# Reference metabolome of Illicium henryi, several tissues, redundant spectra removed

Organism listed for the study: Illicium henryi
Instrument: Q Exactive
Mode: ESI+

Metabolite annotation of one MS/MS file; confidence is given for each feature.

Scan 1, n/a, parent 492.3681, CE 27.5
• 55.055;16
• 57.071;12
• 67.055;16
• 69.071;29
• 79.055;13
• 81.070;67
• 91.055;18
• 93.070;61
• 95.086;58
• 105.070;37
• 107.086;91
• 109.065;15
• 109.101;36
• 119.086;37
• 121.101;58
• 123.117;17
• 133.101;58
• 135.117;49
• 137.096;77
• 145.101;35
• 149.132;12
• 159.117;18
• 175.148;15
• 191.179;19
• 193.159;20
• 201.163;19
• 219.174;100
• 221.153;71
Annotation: The ion is C29H50NO5+. Estimated probability 1.00.
Peak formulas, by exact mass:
m/z 221.153 C14H21O2+
m/z 219.174 C15H23O+
m/z 201.163 C15H21+
m/z 193.159 C13H21O+
m/z 191.179 C14H23+
m/z 175.148 C13H19+
m/z 159.117 C12H15+
m/z 149.132 C11H17+
m/z 145.101 C11H13+
m/z 137.096 C9H13O+
m/z 135.117 C10H15+
m/z 133.101 C10H13+
m/z 123.117 C9H15+
m/z 121.101 C9H13+
m/z 119.086 C9H11+
m/z 109.101 C8H13+
m/z 109.065 C7H9O+
m/z 107.086 C8H11+
m/z 105.070 C8H9+
m/z 95.086 C7H11+
m/z 93.070 C7H9+
m/z 91.055 C7H7+
m/z 81.070 C6H9+
m/z 79.055 C6H7+
m/z 69.071 C5H9+
m/z 67.055 C5H7+
m/z 57.071 C4H9+
m/z 55.055 C4H7+

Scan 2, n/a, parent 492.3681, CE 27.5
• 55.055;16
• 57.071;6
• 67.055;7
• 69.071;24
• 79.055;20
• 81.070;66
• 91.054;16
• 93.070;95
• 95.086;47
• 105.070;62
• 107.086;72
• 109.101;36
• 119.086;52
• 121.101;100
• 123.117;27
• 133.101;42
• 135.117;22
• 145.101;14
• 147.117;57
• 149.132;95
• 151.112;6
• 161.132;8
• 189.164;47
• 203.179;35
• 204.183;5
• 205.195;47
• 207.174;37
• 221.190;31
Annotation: The ion is C29H50NO5+. Estimated probability 1.00.
Peak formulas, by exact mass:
m/z 221.190 C15H25O+
m/z 207.174 C14H23O+
m/z 205.195 C15H25+
m/z 203.179 C15H23+
m/z 189.164 C14H21+
m/z 161.132 C12H17+
m/z 151.112 C10H15O+
m/z 149.132 C11H17+
m/z 147.117 C11H15+
m/z 145.101 C11H13+
m/z 135.117 C10H15+
m/z 133.101 C10H13+
m/z 123.117 C9H15+
m/z 121.101 C9H13+
m/z 119.086 C9H11+
m/z 109.101 C8H13+
m/z 107.086 C8H11+
m/z 105.070 C8H9+
m/z 95.086 C7H11+
m/z 93.070 C7H9+
m/z 91.054 C7H7+
m/z 81.070 C6H9+
m/z 79.055 C6H7+
m/z 69.071 C5H9+
m/z 67.055 C5H7+
m/z 57.071 C4H9+
m/z 55.055 C4H7+

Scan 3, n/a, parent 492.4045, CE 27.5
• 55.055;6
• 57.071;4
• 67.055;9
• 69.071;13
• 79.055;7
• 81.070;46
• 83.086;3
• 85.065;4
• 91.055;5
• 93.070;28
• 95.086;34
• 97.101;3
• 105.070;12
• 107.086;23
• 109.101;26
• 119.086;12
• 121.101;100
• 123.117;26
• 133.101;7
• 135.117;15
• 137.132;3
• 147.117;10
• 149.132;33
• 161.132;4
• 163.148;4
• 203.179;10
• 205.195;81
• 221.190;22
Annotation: C30H54NO4+; most likely C30H50O4 as [M+NH4]+. No structure assigned. Likely class: Prenol lipids. Estimated probability 0.97.
Peak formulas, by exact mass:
m/z 221.190 C15H25O+
m/z 205.195 C15H25+
m/z 203.179 C15H23+
m/z 161.132 C12H17+
m/z 149.132 C11H17+
m/z 147.117 C11H15+
m/z 135.117 C10H15+
m/z 133.101 C10H13+
m/z 123.117 C9H15+
m/z 121.101 C9H13+
m/z 119.086 C9H11+
m/z 109.101 C8H13+
m/z 107.086 C8H11+
m/z 105.070 C8H9+
m/z 95.086 C7H11+
m/z 93.070 C7H9+
m/z 91.055 C7H7+
m/z 85.065 C5H9O+
m/z 81.070 C6H9+
m/z 79.055 C6H7+
m/z 69.071 C5H9+
m/z 67.055 C5H7+
m/z 55.055 C4H7+

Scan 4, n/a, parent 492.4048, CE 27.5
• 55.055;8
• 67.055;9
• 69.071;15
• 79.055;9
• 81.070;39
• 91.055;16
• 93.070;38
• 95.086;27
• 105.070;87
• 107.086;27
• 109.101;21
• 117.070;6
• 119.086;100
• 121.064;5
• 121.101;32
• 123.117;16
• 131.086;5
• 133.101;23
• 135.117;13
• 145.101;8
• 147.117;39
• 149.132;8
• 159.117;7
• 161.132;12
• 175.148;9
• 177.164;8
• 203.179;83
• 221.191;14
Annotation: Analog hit: Zizyberanalic acid | C=C(C)C1CCC2(C(=O)O)CCC3(C)C(CCC4C5(C)C(C=O)C(O)C(C)(C)C5CCC43C)C12 | [M+NH4]+ | delta +4.0313 | +H4. Formula C30H50O4, [M+NH4]+. The link is tentative.
Peak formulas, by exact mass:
m/z 177.164 C13H21+
m/z 175.148 C13H19+
m/z 161.132 C12H17+
m/z 159.117 C12H15+
m/z 149.132 C11H17+
m/z 147.117 C11H15+
m/z 145.101 C11H13+
m/z 135.117 C10H15+
m/z 133.101 C10H13+
m/z 131.086 C10H11+
m/z 123.117 C9H15+
m/z 121.101 C9H13+
m/z 119.086 C9H11+
m/z 117.070 C9H9+
m/z 109.101 C8H13+
m/z 107.086 C8H11+
m/z 105.070 C8H9+
m/z 95.086 C7H11+
m/z 93.070 C7H9+
m/z 91.055 C7H7+
m/z 81.070 C6H9+
m/z 79.055 C6H7+
m/z 69.071 C5H9+
m/z 67.055 C5H7+
m/z 55.055 C4H7+

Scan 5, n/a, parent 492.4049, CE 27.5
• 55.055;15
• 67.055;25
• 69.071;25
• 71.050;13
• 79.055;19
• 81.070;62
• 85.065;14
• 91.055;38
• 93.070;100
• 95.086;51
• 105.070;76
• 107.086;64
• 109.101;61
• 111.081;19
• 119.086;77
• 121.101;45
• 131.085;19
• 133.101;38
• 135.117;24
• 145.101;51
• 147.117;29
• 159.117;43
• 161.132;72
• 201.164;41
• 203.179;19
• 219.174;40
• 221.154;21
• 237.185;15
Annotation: C30H54NO4+; most likely C30H50O4 as [M+NH4]+. No structure assigned. Estimated probability 0.98.
Peak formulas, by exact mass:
m/z 237.185 C15H25O2+
m/z 221.154 C14H21O2+
m/z 219.174 C15H23O+
m/z 203.179 C15H23+
m/z 201.164 C15H21+
m/z 161.132 C12H17+
m/z 159.117 C12H15+
m/z 147.117 C11H15+
m/z 145.101 C11H13+
m/z 135.117 C10H15+
m/z 133.101 C10H13+
m/z 131.085 C10H11+
m/z 121.101 C9H13+
m/z 119.086 C9H11+
m/z 111.081 C7H11O+
m/z 109.101 C8H13+
m/z 107.086 C8H11+
m/z 105.070 C8H9+
m/z 95.086 C7H11+
m/z 93.070 C7H9+
m/z 91.055 C7H7+
m/z 85.065 C5H9O+
m/z 81.070 C6H9+
m/z 79.055 C6H7+
m/z 71.050 C4H7O+
m/z 69.071 C5H9+
m/z 67.055 C5H7+
m/z 55.055 C4H7+

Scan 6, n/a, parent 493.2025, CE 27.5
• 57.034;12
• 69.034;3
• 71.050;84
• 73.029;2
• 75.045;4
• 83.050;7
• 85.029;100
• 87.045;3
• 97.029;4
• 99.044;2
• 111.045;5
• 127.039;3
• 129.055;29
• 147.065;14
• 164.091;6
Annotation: C20H33N2O12+; most likely C20H29NO12 as [M+NH4]+. No structure assigned. Estimated probability 0.91.
Peak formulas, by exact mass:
m/z 164.091 C6H14NO4+
m/z 147.065 C6H11O4+
m/z 129.055 C6H9O3+
m/z 111.045 C6H7O2+
m/z 85.029 C4H5O2+
m/z 83.050 C5H7O+
m/z 75.045 C3H7O2+
m/z 71.050 C4H7O+
m/z 57.034 C3H5O+

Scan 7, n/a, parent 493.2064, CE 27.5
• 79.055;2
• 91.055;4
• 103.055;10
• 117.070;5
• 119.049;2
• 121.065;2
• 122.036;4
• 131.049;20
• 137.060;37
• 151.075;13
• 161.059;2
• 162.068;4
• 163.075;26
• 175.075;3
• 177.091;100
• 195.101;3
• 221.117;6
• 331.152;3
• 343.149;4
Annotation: The ion is C25H33O10+. Estimated probability 0.96.
Peak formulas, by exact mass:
m/z 221.117 C13H17O3+
m/z 177.091 C11H13O2+
m/z 163.075 C10H11O2+
m/z 151.075 C9H11O2+
m/z 137.060 C8H9O2+
m/z 131.049 C9H7O+
m/z 117.070 C9H9+
m/z 103.055 C8H7+
m/z 91.055 C7H7+

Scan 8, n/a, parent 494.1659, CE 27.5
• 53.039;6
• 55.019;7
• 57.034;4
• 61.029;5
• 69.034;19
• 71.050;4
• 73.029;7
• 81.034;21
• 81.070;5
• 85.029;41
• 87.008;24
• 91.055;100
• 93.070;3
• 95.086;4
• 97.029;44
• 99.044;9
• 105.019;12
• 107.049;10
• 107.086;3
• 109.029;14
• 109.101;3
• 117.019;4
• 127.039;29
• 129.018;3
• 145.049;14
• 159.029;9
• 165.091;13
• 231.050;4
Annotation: C23H28NO11+; most likely C23H24O11 as [M+NH4]+. No structure assigned. Estimated probability 0.95.
Peak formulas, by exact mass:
m/z 165.091 C10H13O2+
m/z 159.029 C6H7O5+
m/z 145.049 C6H9O4+
m/z 127.039 C6H7O3+
m/z 117.019 C4H5O4+
m/z 109.029 C6H5O2+
m/z 107.049 C7H7O+
m/z 105.019 C3H5O4+
m/z 99.044 C5H7O2+
m/z 97.029 C5H5O2+
m/z 91.055 C7H7+
m/z 87.008 C3H3O3+
m/z 85.029 C4H5O2+
m/z 81.070 C6H9+
m/z 81.034 C5H5O+
m/z 73.029 C3H5O2+
m/z 71.050 C4H7O+
m/z 69.034 C4H5O+
m/z 61.029 C2H5O2+
m/z 57.034 C3H5O+
m/z 55.019 C3H3O+
m/z 53.039 C4H5+

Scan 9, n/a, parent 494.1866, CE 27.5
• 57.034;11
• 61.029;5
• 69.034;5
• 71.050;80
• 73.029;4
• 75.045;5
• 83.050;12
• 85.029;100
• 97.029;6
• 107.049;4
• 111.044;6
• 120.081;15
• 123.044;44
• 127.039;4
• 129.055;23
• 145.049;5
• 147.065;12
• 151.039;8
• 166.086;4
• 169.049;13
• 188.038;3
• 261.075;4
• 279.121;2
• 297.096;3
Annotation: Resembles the [M+NH4]+ spectrum of Hexopyranoside, 3,4-dimethoxyphenyl 6-O-(6-deoxy-alpha-L-mannopyranosyl)- (COc1ccc(OC2OC(COC3OC(C)C(O)C(O)C3O)C(O)C(O)C2O)cc1OC, m/z 480.2076); the precursor differs by +O -H2. Ion C20H32NO13+, neutral C20H28O13. Reads as CH2 oxidized to a carbonyl. Treat the relationship as a lead only.
Peak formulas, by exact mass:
m/z 261.075 C14H13O5+
m/z 169.049 C8H9O4+
m/z 147.065 C6H11O4+
m/z 145.049 C6H9O4+
m/z 129.055 C6H9O3+
m/z 127.039 C6H7O3+
m/z 123.044 C7H7O2+
m/z 111.044 C6H7O2+
m/z 97.029 C5H5O2+
m/z 85.029 C4H5O2+
m/z 83.050 C5H7O+
m/z 75.045 C3H7O2+
m/z 73.029 C3H5O2+
m/z 71.050 C4H7O+
m/z 69.034 C4H5O+
m/z 61.029 C2H5O2+
m/z 57.034 C3H5O+

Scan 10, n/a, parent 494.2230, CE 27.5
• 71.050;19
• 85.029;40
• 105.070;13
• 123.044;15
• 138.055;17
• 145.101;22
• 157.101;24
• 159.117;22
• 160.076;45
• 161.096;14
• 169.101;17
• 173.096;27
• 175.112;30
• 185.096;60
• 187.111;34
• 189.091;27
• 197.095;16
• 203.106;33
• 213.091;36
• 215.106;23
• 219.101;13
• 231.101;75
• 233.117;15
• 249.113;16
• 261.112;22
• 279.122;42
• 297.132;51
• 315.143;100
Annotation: The ion is C21H36NO12+. Estimated probability 0.98.
Peak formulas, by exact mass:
m/z 315.143 C15H23O7+
m/z 261.112 C15H17O4+
m/z 249.113 C14H17O4+
m/z 233.117 C14H17O3+
m/z 231.101 C14H15O3+
m/z 215.106 C14H15O2+
m/z 213.091 C14H13O2+
m/z 203.106 C13H15O2+
m/z 197.095 C14H13O+
m/z 189.091 C12H13O2+
m/z 187.111 C13H15O+
m/z 185.096 C13H13O+
m/z 175.112 C12H15O+
m/z 173.096 C12H13O+
m/z 169.101 C13H13+
m/z 161.096 C11H13O+
m/z 160.076 C10H10NO+
m/z 159.117 C12H15+
m/z 157.101 C12H13+
m/z 145.101 C11H13+
m/z 123.044 C7H7O2+
m/z 105.070 C8H9+
m/z 85.029 C4H5O2+
m/z 71.050 C4H7O+

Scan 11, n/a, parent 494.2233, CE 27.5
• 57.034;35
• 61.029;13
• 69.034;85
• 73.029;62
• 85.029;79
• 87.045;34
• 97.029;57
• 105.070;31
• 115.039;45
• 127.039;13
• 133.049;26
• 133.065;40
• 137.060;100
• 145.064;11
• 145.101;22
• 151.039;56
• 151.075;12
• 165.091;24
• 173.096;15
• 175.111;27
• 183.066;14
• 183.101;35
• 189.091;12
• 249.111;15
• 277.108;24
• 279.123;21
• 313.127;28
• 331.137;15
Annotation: C21H36NO12+; most likely C21H32O12 as [M+NH4]+. No structure assigned. Estimated probability 0.93.
Peak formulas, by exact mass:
m/z 189.091 C12H13O2+
m/z 183.101 C10H15O3+
m/z 183.066 C9H11O4+
m/z 175.111 C12H15O+
m/z 173.096 C12H13O+
m/z 165.091 C10H13O2+
m/z 151.075 C9H11O2+
m/z 151.039 C8H7O3+
m/z 145.101 C11H13+
m/z 145.064 C10H9O+
m/z 137.060 C8H9O2+
m/z 133.065 C9H9O+
m/z 133.049 C5H9O4+
m/z 127.039 C6H7O3+
m/z 115.039 C5H7O3+
m/z 105.070 C8H9+
m/z 97.029 C5H5O2+
m/z 87.045 C4H7O2+
m/z 85.029 C4H5O2+
m/z 73.029 C3H5O2+
m/z 69.034 C4H5O+
m/z 61.029 C2H5O2+
m/z 57.034 C3H5O+
Candidates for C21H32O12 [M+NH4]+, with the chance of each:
COc1cc(CCCO)ccc1OC1OC(COC2OCC(O)C(O)C2O)C(O)C(O)C1O (in silico) (0.17)
something else (0.83)

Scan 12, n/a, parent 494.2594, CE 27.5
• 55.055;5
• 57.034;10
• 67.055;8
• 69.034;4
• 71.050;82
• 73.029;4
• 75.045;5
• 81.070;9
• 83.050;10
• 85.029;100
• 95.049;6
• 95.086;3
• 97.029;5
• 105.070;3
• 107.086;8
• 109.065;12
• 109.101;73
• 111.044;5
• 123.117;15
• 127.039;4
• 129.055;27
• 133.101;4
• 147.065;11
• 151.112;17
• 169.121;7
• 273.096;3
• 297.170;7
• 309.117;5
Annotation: C22H40NO11+; most likely C22H36O11 as [M+NH4]+. No structure assigned. Estimated probability 0.97.
Peak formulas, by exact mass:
m/z 297.170 C16H25O5+
m/z 151.112 C10H15O+
m/z 147.065 C6H11O4+
m/z 129.055 C6H9O3+
m/z 123.117 C9H15+
m/z 111.044 C6H7O2+
m/z 109.101 C8H13+
m/z 109.065 C7H9O+
m/z 107.086 C8H11+
m/z 97.029 C5H5O2+
m/z 95.049 C6H7O+
m/z 85.029 C4H5O2+
m/z 83.050 C5H7O+
m/z 81.070 C6H9+
m/z 75.045 C3H7O2+
m/z 71.050 C4H7O+
m/z 67.055 C5H7+
m/z 57.034 C3H5O+
m/z 55.055 C4H7+
Candidates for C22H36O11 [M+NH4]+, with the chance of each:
CC(C)=CCCC(C)=CC(=O)OC1OC(COC2OC(C)C(O)C(O)C2O)C(O)C(O)C1O (0.22)
something else (0.78)

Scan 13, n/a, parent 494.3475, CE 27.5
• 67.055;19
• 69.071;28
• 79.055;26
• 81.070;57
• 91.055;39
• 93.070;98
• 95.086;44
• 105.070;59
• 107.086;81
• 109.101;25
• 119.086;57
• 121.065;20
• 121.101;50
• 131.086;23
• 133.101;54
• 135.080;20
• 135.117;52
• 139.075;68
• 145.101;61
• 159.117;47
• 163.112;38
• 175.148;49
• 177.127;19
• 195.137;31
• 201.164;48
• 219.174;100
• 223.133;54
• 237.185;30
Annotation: C28H48NO6+; most likely C28H44O6 as [M+NH4]+. No structure assigned. Estimated probability 0.97.
Peak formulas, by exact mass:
m/z 237.185 C15H25O2+
m/z 223.133 C13H19O3+
m/z 219.174 C15H23O+
m/z 201.164 C15H21+
m/z 195.137 C12H19O2+
m/z 175.148 C13H19+
m/z 163.112 C11H15O+
m/z 159.117 C12H15+
m/z 145.101 C11H13+
m/z 139.075 C8H11O2+
m/z 135.117 C10H15+
m/z 135.080 C9H11O+
m/z 133.101 C10H13+
m/z 131.086 C10H11+
m/z 121.101 C9H13+
m/z 121.065 C8H9O+
m/z 119.086 C9H11+
m/z 109.101 C8H13+
m/z 107.086 C8H11+
m/z 105.070 C8H9+
m/z 95.086 C7H11+
m/z 93.070 C7H9+
m/z 91.055 C7H7+
m/z 81.070 C6H9+
m/z 79.055 C6H7+
m/z 69.071 C5H9+
m/z 67.055 C5H7+

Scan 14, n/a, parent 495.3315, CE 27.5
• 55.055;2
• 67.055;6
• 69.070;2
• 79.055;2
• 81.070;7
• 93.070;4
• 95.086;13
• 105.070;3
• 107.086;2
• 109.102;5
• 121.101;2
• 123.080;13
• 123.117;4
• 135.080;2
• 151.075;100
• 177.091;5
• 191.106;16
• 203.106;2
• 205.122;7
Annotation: The ion is C28H47O7+. Likely class: Prenol lipids. Estimated probability 1.00.
Peak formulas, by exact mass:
m/z 205.122 C13H17O2+
m/z 191.106 C12H15O2+
m/z 177.091 C11H13O2+
m/z 151.075 C9H11O2+
m/z 123.080 C8H11O+
m/z 109.102 C8H13+
m/z 95.086 C7H11+
m/z 81.070 C6H9+
m/z 67.055 C5H7+

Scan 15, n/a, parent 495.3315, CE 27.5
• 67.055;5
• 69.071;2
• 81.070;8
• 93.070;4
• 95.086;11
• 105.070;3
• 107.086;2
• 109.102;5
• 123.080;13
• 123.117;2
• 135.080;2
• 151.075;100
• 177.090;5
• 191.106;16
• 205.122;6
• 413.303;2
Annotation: The ion is C28H47O7+. Likely class: Prenol lipids. Estimated probability 1.00.
Peak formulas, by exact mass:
m/z 205.122 C13H17O2+
m/z 191.106 C12H15O2+
m/z 177.090 C11H13O2+
m/z 151.075 C9H11O2+
m/z 123.080 C8H11O+
m/z 109.102 C8H13+
m/z 95.086 C7H11+
m/z 81.070 C6H9+
m/z 67.055 C5H7+

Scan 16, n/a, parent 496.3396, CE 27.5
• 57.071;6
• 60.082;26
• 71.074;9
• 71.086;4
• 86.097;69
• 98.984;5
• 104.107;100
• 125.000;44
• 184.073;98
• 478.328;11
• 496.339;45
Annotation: [M+H]+ of LPC 16:0, C24H50NO7P (rule-based lipid annotation). Branching and the place of the chain on the backbone are not determined.
Peak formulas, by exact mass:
m/z 496.339 C24H51NO7P+ (precursor)
m/z 184.073 C5H15NO4P+
m/z 125.000 C2H6O4P+
m/z 104.107 C5H14NO+
m/z 98.984 H4O4P+
m/z 86.097 C5H12N+
m/z 60.082 C3H10N+
m/z 57.071 C4H9+

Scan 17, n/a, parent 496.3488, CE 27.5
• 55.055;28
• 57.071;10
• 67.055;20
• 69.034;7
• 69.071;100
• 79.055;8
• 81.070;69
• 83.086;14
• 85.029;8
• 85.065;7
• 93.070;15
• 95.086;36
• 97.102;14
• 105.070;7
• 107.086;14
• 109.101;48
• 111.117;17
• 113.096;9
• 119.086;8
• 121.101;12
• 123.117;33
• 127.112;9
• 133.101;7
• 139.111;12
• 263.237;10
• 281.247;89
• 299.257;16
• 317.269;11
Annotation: C24H50NO9+; most likely C24H46O9 as [M+NH4]+. No structure assigned. Likely class: Fatty Acyls. Estimated probability 0.97.
Peak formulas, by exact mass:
m/z 317.269 C18H37O4+
m/z 263.237 C18H31O+
m/z 139.111 C9H15O+
m/z 133.101 C10H13+
m/z 127.112 C8H15O+
m/z 123.117 C9H15+
m/z 121.101 C9H13+
m/z 119.086 C9H11+
m/z 113.096 C7H13O+
m/z 111.117 C8H15+
m/z 109.101 C8H13+
m/z 107.086 C8H11+
m/z 105.070 C8H9+
m/z 97.102 C7H13+
m/z 95.086 C7H11+
m/z 93.070 C7H9+
m/z 85.065 C5H9O+
m/z 85.029 C4H5O2+
m/z 83.086 C6H11+
m/z 81.070 C6H9+
m/z 79.055 C6H7+
m/z 69.071 C5H9+
m/z 69.034 C4H5O+
m/z 67.055 C5H7+
m/z 57.071 C4H9+
m/z 55.055 C4H7+

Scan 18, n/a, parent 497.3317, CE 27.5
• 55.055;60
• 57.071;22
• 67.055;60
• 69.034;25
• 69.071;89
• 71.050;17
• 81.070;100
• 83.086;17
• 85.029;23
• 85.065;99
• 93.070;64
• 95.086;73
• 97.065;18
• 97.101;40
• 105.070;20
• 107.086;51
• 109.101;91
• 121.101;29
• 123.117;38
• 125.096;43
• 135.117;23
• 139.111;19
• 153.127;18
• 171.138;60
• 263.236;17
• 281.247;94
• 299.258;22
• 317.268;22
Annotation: C24H49O10+; most likely C24H48O10 as [M+H]+. No structure assigned. Estimated probability 0.97.
Peak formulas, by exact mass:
m/z 317.268 C18H37O4+
m/z 299.258 C18H35O3+
m/z 263.236 C18H31O+
m/z 171.138 C10H19O2+
m/z 153.127 C10H17O+
m/z 139.111 C9H15O+
m/z 135.117 C10H15+
m/z 125.096 C8H13O+
m/z 123.117 C9H15+
m/z 121.101 C9H13+
m/z 109.101 C8H13+
m/z 107.086 C8H11+
m/z 105.070 C8H9+
m/z 97.101 C7H13+
m/z 97.065 C6H9O+
m/z 95.086 C7H11+
m/z 93.070 C7H9+
m/z 85.065 C5H9O+
m/z 85.029 C4H5O2+
m/z 83.086 C6H11+
m/z 81.070 C6H9+
m/z 71.050 C4H7O+
m/z 69.071 C5H9+
m/z 69.034 C4H5O+
m/z 67.055 C5H7+
m/z 57.071 C4H9+
m/z 55.055 C4H7+

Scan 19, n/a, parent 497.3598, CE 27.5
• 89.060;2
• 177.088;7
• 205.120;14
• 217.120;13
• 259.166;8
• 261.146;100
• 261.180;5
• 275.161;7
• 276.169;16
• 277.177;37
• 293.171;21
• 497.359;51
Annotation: Not annotated.

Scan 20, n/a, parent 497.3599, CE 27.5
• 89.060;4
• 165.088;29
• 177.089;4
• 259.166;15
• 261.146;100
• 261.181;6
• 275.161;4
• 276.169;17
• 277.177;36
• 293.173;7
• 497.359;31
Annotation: No confident match or formula.

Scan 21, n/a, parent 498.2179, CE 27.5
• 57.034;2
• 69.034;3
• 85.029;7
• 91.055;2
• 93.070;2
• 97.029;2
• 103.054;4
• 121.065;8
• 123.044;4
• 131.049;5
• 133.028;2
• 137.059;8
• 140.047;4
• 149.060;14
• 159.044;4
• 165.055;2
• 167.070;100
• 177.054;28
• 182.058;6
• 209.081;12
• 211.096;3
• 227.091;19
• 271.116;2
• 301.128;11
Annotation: C20H36NO13+; most likely C20H32O13 as [M+NH4]+. No structure assigned. Estimated probability 1.00.
Peak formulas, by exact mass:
m/z 301.128 C14H21O7+
m/z 227.091 C11H15O5+
m/z 209.081 C11H13O4+
m/z 177.054 C10H9O3+
m/z 167.070 C9H11O3+
m/z 149.060 C9H9O2+
m/z 137.059 C8H9O2+
m/z 131.049 C9H7O+
m/z 123.044 C7H7O2+
m/z 121.065 C8H9O+
m/z 85.029 C4H5O2+

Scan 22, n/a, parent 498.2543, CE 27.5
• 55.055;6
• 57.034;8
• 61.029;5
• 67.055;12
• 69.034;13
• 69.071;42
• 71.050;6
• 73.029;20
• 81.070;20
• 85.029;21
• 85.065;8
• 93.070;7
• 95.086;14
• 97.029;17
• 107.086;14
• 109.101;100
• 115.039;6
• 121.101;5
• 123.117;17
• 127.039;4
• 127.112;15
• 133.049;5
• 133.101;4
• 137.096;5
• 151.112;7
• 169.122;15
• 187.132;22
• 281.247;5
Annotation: C21H40NO12+; most likely C21H36O12 as [M+NH4]+. No structure assigned. Estimated probability 0.99.
Peak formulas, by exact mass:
m/z 187.132 C10H19O3+
m/z 169.122 C10H17O2+
m/z 151.112 C10H15O+
m/z 137.096 C9H13O+
m/z 133.101 C10H13+
m/z 133.049 C5H9O4+
m/z 127.112 C8H15O+
m/z 127.039 C6H7O3+
m/z 123.117 C9H15+
m/z 121.101 C9H13+
m/z 115.039 C5H7O3+
m/z 109.101 C8H13+
m/z 107.086 C8H11+
m/z 97.029 C5H5O2+
m/z 95.086 C7H11+
m/z 93.070 C7H9+
m/z 85.065 C5H9O+
m/z 85.029 C4H5O2+
m/z 81.070 C6H9+
m/z 73.029 C3H5O2+
m/z 71.050 C4H7O+
m/z 69.071 C5H9+
m/z 69.034 C4H5O+
m/z 67.055 C5H7+
m/z 61.029 C2H5O2+
m/z 57.034 C3H5O+
m/z 55.055 C4H7+
